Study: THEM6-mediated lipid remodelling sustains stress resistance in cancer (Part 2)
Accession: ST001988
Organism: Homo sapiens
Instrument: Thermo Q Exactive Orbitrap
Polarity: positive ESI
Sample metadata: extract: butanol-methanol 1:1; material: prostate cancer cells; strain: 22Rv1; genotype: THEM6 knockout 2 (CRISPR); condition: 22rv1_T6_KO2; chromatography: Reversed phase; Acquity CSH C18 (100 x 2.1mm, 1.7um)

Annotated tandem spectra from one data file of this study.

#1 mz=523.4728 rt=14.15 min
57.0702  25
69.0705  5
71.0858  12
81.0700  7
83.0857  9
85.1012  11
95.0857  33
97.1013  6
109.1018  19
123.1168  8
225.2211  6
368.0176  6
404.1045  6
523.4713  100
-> Composition C33H63O4+; not identified further. Estimated probability 1.00.
Assigned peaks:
57.0702: C4H9+
69.0705: C5H9+
71.0858: C5H11+
81.0700: C6H9+
83.0857: C6H11+
85.1012: C6H13+
95.0857: C7H11+
97.1013: C7H13+
109.1018: C8H13+
123.1168: C9H15+
225.2211: C15H29O+
523.4713: C33H63O4+ (precursor)

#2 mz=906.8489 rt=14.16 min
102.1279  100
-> Composition C57H112NO6+; not identified further. Estimated probability 0.93.

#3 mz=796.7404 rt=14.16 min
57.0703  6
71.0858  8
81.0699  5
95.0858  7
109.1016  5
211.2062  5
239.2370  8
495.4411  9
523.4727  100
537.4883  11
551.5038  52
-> Level 3: TG 46:0 | C49H94O6 | [M+NH4]+.
Assigned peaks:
57.0703: C4H9+
71.0858: C5H11+
81.0699: C6H9+
95.0858: C7H11+
109.1016: C8H13+
211.2062: C14H27O+
239.2370: C16H31O+
495.4411: C31H59O4+
523.4727: C33H63O4+
537.4883: C34H65O4+
551.5038: C35H67O4+

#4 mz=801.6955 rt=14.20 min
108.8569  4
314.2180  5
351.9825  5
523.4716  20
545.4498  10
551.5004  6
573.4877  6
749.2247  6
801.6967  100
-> Tentative composition C49H94NaO6+.
Assigned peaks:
551.5004: C33H68NaO4+
573.4877: C35H66NaO4+
801.6967: C49H94NaO6+ (precursor)

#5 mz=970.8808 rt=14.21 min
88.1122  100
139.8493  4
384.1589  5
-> Composition C62H116NO6+; not identified further. Estimated probability 0.94.

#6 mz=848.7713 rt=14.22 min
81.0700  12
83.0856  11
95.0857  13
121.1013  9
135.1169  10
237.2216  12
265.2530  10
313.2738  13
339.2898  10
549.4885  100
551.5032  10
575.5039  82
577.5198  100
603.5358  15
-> triacylglycerol; TG 50:2; C53H98O6; [M+NH4]+. Only the total of carbons and double bonds is known.
Assigned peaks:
81.0700: C6H9+
83.0856: C6H11+
95.0857: C7H11+
121.1013: C9H13+
135.1169: C10H15+
237.2216: C16H29O+
265.2530: C18H33O+
313.2738: C19H37O3+
339.2898: C21H39O3+
549.4885: C35H65O4+
551.5032: C35H67O4+
575.5039: C37H67O4+
577.5198: C37H69O4+
603.5358: C39H71O4+

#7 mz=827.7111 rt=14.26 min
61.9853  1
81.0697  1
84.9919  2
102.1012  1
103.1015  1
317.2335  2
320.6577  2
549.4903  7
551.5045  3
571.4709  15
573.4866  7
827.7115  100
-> C51H96NaO6+; most likely C51H96O6 as [M+Na]+. No structure assigned. Estimated probability 0.93.
Assigned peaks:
81.0697: C6H9+
84.9919: C3HO3+
317.2335: C17H33O5+
549.4903: C35H65O4+
551.5045: C35H67O4+
571.4709: C35H64NaO4+
827.7115: C51H96NaO6+ (precursor)

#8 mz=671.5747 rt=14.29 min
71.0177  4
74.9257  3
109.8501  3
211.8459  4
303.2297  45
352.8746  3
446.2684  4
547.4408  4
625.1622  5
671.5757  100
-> Lipid CE 18:2 (C45H76O2, [M+Na]+); chains and positions are not fixed. Another ion of the same compound would help confirm this. Estimated probability 0.92.
Assigned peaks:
303.2297: C18H32NaO2+
671.5757: C45H76NaO2+ (precursor)

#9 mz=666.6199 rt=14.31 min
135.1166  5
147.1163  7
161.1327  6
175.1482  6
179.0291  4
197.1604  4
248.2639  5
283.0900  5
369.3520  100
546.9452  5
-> [M+NH4]+ of CE 18:2, C45H76O2 (rule-based lipid annotation).
Assigned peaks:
135.1166: C10H15+
147.1163: C11H15+
161.1327: C12H17+
175.1482: C13H19+
369.3520: C27H45+

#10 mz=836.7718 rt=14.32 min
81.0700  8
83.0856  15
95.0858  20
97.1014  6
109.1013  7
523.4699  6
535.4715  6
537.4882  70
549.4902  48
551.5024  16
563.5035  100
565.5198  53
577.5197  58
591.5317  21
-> [M+NH4]+ of TG 49:1, C52H98O6 (rule-based lipid annotation).
Assigned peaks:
81.0700: C6H9+
83.0856: C6H11+
95.0858: C7H11+
97.1014: C7H13+
109.1013: C8H13+
535.4715: C34H63O4+
537.4882: C34H65O4+
549.4902: C35H65O4+
551.5024: C35H67O4+
563.5035: C36H67O4+
565.5198: C36H69O4+
577.5197: C37H69O4+

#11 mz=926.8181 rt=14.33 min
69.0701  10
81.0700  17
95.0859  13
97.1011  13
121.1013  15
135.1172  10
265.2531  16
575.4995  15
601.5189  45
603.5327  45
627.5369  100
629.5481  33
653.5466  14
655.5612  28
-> Lipid: TG 56:5 (C59H104O6, [M+NH4]+). Only the total of carbons and double bonds is known.
Assigned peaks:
69.0701: C5H9+
81.0700: C6H9+
95.0859: C7H11+
97.1011: C7H13+
121.1013: C9H13+
135.1172: C10H15+
265.2531: C18H33O+
601.5189: C39H69O4+
603.5327: C39H71O4+
627.5369: C41H71O4+
629.5481: C41H73O4+

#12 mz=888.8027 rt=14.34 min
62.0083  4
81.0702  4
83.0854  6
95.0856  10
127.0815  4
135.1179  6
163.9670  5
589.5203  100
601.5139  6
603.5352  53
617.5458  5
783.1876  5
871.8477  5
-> triacylglycerol; TG 53:3; C56H102O6; [M+NH4]+.
Assigned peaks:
81.0702: C6H9+
83.0854: C6H11+
95.0856: C7H11+
135.1179: C10H15+
589.5203: C38H69O4+
603.5352: C39H71O4+

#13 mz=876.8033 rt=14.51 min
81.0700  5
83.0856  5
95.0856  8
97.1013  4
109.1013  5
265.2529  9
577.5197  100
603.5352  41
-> [M+NH4]+ of TG 52:2, C55H102O6 (rule-based lipid annotation). Sum composition; the individual chains are not resolved.
Assigned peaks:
81.0700: C6H9+
83.0856: C6H11+
95.0856: C7H11+
97.1013: C7H13+
109.1013: C8H13+
265.2529: C18H33O+
577.5197: C37H69O4+
603.5352: C39H71O4+

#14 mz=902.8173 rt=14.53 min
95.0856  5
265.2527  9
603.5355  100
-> Level 3: TG 54:3 | C57H104O6 | [M+NH4]+. Only the total of carbons and double bonds is known.
Assigned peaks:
95.0856: C7H11+
265.2527: C18H33O+
603.5355: C39H71O4+

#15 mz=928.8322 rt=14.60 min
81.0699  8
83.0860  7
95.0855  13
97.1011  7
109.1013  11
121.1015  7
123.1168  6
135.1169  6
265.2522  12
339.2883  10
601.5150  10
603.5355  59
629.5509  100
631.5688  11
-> triacylglycerol; TG 56:4; C59H106O6; [M+NH4]+.
Assigned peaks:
81.0699: C6H9+
83.0860: C6H11+
95.0855: C7H11+
97.1011: C7H13+
109.1013: C8H13+
121.1015: C9H13+
123.1168: C9H15+
135.1169: C10H15+
265.2522: C18H33O+
339.2883: C21H39O3+
603.5355: C39H71O4+
629.5509: C41H73O4+
631.5688: C41H75O4+

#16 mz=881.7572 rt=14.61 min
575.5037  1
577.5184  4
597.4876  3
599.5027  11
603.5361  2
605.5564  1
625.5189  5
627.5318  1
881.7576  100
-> C55H102NaO6+; most likely C55H102O6 as [M+Na]+. No structure assigned. Estimated probability 0.95.
Assigned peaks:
597.4876: C37H66NaO4+
603.5361: C39H71O4+
625.5189: C39H70NaO4+
627.5318: C39H72NaO4+
881.7576: C55H102NaO6+ (precursor)

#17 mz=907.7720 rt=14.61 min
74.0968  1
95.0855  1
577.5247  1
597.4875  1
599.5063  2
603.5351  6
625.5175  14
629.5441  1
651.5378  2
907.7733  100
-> Tentative composition C57H104NaO6+.
Assigned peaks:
95.0855: C7H11+
599.5063: C39H67O4+
907.7733: C57H104NaO6+ (precursor)

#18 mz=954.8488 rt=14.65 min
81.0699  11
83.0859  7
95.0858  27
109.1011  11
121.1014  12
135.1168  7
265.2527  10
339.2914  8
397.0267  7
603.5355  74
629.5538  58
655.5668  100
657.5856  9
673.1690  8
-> Level 3: TG 58:5 | C61H108O6 | [M+NH4]+.
Assigned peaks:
81.0699: C6H9+
83.0859: C6H11+
95.0858: C7H11+
109.1011: C8H13+
121.1014: C9H13+
135.1168: C10H15+
265.2527: C18H33O+
339.2914: C21H39O3+
603.5355: C39H71O4+
629.5538: C41H73O4+
655.5668: C43H75O4+
657.5856: C43H77O4+

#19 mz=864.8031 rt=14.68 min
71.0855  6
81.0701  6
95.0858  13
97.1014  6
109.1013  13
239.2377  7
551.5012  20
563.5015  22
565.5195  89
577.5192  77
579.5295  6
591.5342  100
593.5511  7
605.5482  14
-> Lipid: TG 51:1 (C54H102O6, [M+NH4]+).
Assigned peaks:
71.0855: C5H11+
81.0701: C6H9+
95.0858: C7H11+
97.1014: C7H13+
109.1013: C8H13+
239.2377: C16H31O+
563.5015: C36H67O4+
565.5195: C36H69O4+
577.5192: C37H69O4+
591.5342: C38H71O4+
593.5511: C38H73O4+
605.5482: C39H73O4+

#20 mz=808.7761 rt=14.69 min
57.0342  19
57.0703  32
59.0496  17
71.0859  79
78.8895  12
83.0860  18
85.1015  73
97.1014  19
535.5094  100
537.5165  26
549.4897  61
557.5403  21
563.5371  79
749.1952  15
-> Composition C51H102NO5+; not identified further. Estimated probability 0.99.
Assigned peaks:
57.0342: C3H5O+
57.0703: C4H9+
59.0496: C3H7O+
71.0859: C5H11+
83.0860: C6H11+
85.1015: C6H13+
97.1014: C7H13+
535.5094: C35H67O3+

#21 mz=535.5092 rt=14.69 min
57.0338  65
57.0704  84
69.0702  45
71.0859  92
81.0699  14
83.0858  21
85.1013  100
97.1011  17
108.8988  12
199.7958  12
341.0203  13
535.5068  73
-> Level 4: C35H67O3+. May be an in-source fragment of 20.
Assigned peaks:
57.0338: C3H5O+
57.0704: C4H9+
69.0702: C5H9+
71.0859: C5H11+
81.0699: C6H9+
83.0858: C6H11+
85.1013: C6H13+
97.1011: C7H13+
535.5068: C35H67O3+ (precursor)

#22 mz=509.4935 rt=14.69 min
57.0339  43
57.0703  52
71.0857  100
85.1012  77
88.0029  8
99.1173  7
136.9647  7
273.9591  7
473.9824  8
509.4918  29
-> Tentative composition C33H65O3+. Estimated probability 0.80.
Assigned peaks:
57.0339: C3H5O+
57.0703: C4H9+
71.0857: C5H11+
85.1012: C6H13+
99.1173: C7H15+
509.4918: C33H65O3+ (precursor)

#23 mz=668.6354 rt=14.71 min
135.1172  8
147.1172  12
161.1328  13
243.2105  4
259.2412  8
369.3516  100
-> cholesteryl ester; CE 18:1; C45H78O2; [M+NH4]+.
Assigned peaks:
135.1172: C10H15+
147.1172: C11H15+
161.1328: C12H17+
243.2105: C18H27+
259.2412: C19H31+
369.3516: C27H45+

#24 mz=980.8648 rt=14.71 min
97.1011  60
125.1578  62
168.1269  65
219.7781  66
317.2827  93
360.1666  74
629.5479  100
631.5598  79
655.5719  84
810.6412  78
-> Lipid: TG 60:6 (C63H110O6, [M+NH4]+).
Assigned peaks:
97.1011: C7H13+
317.2827: C22H37O+

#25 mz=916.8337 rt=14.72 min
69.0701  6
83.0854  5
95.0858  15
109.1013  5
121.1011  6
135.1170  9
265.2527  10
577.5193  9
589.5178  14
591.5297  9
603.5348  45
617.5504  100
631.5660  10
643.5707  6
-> triacylglycerol; TG 55:3; C58H106O6; [M+NH4]+. Sum composition; the individual chains are not resolved.
Assigned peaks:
69.0701: C5H9+
83.0854: C6H11+
95.0858: C7H11+
109.1013: C8H13+
121.1011: C9H13+
135.1170: C10H15+
265.2527: C18H33O+
577.5193: C37H69O4+
589.5178: C38H69O4+
603.5348: C39H71O4+
617.5504: C40H73O4+
631.5660: C41H75O4+

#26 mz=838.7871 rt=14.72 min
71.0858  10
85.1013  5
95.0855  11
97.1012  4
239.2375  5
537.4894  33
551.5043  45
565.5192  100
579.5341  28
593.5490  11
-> triacylglycerol; TG 49:0; C52H100O6; [M+NH4]+.
Assigned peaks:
71.0858: C5H11+
85.1013: C6H13+
95.0855: C7H11+
97.1012: C7H13+
239.2375: C16H31O+
537.4894: C34H65O4+
551.5043: C35H67O4+
565.5192: C36H69O4+
579.5341: C37H71O4+
593.5490: C38H73O4+

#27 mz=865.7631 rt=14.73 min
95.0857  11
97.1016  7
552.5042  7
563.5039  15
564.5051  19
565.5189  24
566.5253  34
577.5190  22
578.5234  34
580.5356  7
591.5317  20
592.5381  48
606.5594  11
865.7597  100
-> Tentative composition C55H102NaO5+.
Assigned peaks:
95.0857: C7H11+
97.1016: C7H13+
591.5317: C36H72NaO4+
865.7597: C55H102NaO5+ (precursor)

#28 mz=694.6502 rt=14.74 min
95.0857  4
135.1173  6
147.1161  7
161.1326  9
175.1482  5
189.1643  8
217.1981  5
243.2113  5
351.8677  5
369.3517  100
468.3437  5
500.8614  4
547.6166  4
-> cholesteryl ester; CE 20:2; C47H80O2; [M+NH4]+.
Assigned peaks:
95.0857: C7H11+
135.1173: C10H15+
147.1161: C11H15+
161.1326: C12H17+
175.1482: C13H19+
189.1643: C14H21+
243.2113: C18H27+
369.3517: C27H45+
547.6166: C39H79+

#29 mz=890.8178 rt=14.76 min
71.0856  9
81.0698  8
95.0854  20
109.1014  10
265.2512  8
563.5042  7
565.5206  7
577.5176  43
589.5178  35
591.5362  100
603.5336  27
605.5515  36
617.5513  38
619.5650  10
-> Lipid: TG 53:2 (C56H104O6, [M+NH4]+).
Assigned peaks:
71.0856: C5H11+
81.0698: C6H9+
95.0854: C7H11+
109.1014: C8H13+
563.5042: C36H67O4+
565.5206: C36H69O4+
577.5176: C37H69O4+
589.5178: C38H69O4+
591.5362: C38H71O4+
603.5336: C39H71O4+
605.5515: C39H73O4+
617.5513: C40H73O4+
619.5650: C40H75O4+

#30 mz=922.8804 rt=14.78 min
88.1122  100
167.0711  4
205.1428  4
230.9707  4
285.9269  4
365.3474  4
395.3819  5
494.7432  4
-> Composition C58H116NO6+; not identified further. Class: Glycerolipids. Estimated probability 0.92.
Assigned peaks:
167.0711: C9H11O3+
205.1428: C10H21O4+

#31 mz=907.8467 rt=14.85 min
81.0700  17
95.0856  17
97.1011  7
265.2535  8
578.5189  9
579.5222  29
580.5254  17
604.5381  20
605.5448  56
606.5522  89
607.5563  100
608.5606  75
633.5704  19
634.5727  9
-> Level 4: C56H107NO6 | [M+NH4]+.
Assigned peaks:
81.0700: C6H9+
95.0856: C7H11+
97.1011: C7H13+
265.2535: C18H33O+
605.5448: C34H73N2O6+
608.5606: C38H74NO4+
633.5704: C40H75NO4+•

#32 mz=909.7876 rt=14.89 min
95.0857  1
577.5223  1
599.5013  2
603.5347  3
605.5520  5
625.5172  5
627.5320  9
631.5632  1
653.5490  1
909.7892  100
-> Tentative composition C57H106NaO6+.
Assigned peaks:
95.0857: C7H11+
577.5223: C37H69O4+
605.5520: C39H73O4+
625.5172: C39H70NaO4+
627.5320: C39H72NaO4+
631.5632: C39H76NaO4+
653.5490: C41H74NaO4+
909.7892: C57H106NaO6+ (precursor)

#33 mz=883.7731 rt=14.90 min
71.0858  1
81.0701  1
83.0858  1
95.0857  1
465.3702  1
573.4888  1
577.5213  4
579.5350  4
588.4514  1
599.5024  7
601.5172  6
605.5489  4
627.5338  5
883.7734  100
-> C55H104NaO6+; most likely C55H104O6 as [M+Na]+. No structure assigned. Estimated probability 0.98.
Assigned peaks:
71.0858: C5H11+
81.0701: C6H9+
83.0858: C6H11+
95.0857: C7H11+
573.4888: C37H65O4+
577.5213: C37H69O4+
599.5024: C37H68NaO4+
627.5338: C39H72NaO4+
883.7734: C55H104NaO6+ (precursor)
